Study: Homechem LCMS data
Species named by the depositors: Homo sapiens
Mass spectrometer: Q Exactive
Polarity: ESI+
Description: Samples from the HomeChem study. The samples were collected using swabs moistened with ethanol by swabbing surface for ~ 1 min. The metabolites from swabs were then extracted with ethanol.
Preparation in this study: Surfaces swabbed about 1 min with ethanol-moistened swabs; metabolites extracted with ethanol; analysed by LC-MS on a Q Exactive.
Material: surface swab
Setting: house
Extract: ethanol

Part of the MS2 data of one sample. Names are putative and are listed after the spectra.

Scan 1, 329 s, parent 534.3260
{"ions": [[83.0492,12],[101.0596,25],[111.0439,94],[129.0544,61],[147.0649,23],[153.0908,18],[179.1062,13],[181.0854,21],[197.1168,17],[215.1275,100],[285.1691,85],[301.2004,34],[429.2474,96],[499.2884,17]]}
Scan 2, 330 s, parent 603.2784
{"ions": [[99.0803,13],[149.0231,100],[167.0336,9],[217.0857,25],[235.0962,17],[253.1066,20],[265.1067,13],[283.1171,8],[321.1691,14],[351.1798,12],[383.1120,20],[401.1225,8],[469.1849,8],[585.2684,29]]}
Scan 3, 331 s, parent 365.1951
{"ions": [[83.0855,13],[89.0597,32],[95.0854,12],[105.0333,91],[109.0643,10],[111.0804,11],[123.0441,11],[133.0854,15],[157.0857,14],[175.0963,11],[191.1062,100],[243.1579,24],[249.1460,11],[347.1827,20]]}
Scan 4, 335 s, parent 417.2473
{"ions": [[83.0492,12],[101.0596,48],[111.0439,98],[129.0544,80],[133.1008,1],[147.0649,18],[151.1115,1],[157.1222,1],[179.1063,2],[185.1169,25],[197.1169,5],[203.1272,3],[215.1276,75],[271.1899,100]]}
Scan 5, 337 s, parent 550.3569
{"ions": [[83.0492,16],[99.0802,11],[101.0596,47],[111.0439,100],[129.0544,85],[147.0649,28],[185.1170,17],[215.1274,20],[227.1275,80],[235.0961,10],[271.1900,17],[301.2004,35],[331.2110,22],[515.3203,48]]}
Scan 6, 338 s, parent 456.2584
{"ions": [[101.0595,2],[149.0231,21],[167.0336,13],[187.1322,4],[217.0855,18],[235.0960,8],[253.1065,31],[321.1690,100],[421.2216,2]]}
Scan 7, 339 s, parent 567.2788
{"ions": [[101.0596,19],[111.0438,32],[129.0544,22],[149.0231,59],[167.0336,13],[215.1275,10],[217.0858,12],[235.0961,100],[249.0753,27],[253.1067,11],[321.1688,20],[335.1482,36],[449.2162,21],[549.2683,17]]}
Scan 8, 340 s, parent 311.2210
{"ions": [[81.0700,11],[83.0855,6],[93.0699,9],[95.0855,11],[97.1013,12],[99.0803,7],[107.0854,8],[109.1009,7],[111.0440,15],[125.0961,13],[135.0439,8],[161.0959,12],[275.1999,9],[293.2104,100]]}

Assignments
1 (534.3260): C26H48NO10+; most likely C26H44O10 as [M+NH4]+. No structure assigned.
2 (603.2784): C32H43O11+; most likely C32H42O11 as [M+H]+. No structure assigned.
3 (365.1951): C20H29O6+; most likely C20H28O6 as [M+H]+. No structure assigned.
Candidates for C20H28O6 [M+H]+, with the chance of each: CC(C)(COC(=O)CCCCCCC(=O)O)COC(=O)c1ccccc1 (in silico), p=14%; not listed, p=86%
4 (417.2473): C21H37O8+; most likely C21H36O8 as [M+H]+. No structure assigned.
5 (550.3569): C27H52NO10+; most likely C27H48O10 as [M+NH4]+. No structure assigned.
6 (456.2584): C23H38NO8+; most likely C23H34O8 as [M+NH4]+. No structure assigned.
7 (567.2788): Tentative composition C29H43O11+.
8 (311.2210): Level 3: related to FA 18:2;O, with +O -H2 (+13.9793 Da). Likely C18H30O4, observed as [M+H]+. The link is tentative.
